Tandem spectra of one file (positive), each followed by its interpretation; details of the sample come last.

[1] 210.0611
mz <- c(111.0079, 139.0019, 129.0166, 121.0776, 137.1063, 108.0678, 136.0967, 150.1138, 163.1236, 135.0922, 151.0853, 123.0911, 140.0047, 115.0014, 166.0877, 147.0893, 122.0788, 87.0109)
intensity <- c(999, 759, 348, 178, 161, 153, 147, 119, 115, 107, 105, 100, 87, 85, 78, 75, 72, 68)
annotation <- c("C5H3O3+ loss of CH9NO4", NA, NA, NA, NA, NA, NA, NA, NA, NA, NA, NA, NA, "C4H3O4+ loss of C2H9NO3", NA, NA, NA, NA)
Assignment: Ion C6H12NO7+, likely [M+NH4]+ of C6H8O7; structure open. tR 0.5 min.
Ranked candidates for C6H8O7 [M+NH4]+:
- Citric acid, O=C(O)CC(O)(CC(=O)O)C(=O)O: 0.42
- 2-[(3R)-3,5,5-trihydroxy-2-oxooxolan-3-yl]acetic acid, O=C(O)CC1(O)CC(O)(O)OC1=O: 0.05
- other: 0.53

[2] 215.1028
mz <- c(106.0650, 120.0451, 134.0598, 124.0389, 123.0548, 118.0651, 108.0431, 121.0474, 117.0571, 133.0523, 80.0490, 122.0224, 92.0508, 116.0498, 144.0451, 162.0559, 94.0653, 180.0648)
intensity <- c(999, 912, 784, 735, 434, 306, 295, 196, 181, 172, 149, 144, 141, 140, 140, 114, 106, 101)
annotation <- c("C7H8N+", "C7H6NO+ loss of C2H9NO3", "C8H8NO+ loss of CH7NO3", "C6H6NO2+ loss of C3H9NO2", "C6H7N2O+ loss of C3H8O3", "C8H8N+ loss of CH7NO4", NA, NA, "C8H7N+•", "C8H7NO+•", "C5H6N+", "C6H4NO2+ loss of C3H11NO2", NA, "C8H6N+ loss of CH9NO4", "C9H6NO+ loss of H9NO3", "C9H8NO2+ loss of 2 H2O + NH3", "C6H8N+", "C9H10NO3+ loss of H2O + NH3")
Assignment: Ion C9H15N2O4+, likely [M+H]+ of C9H14N2O4; structure open. tR 0.5 min.

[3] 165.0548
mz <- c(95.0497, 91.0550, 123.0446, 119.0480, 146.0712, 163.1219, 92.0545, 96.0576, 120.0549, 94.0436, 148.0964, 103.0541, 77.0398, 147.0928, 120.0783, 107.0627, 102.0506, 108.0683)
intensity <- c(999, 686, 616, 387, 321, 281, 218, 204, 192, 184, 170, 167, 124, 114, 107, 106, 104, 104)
annotation <- c("C6H7O+ loss of C3H2O2", "C7H7+ loss of C2H2O3", "C7H7O2+ loss of C2H2O", "C8H7O+ loss of CH2O2", NA, NA, NA, NA, NA, NA, NA, "C8H7+ loss of CH2O3", NA, NA, NA, NA, NA, NA)
Assignment: Ion formula C9H9O3+; adduct and structure open. tR 0.5 min.

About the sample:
Species: Solanum tuberosum
Instrument: maXis Impact
Method: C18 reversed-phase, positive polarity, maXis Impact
Strain: Atlantic
Flesh color: White
Treatment: Fries
Material: potato tuber
Data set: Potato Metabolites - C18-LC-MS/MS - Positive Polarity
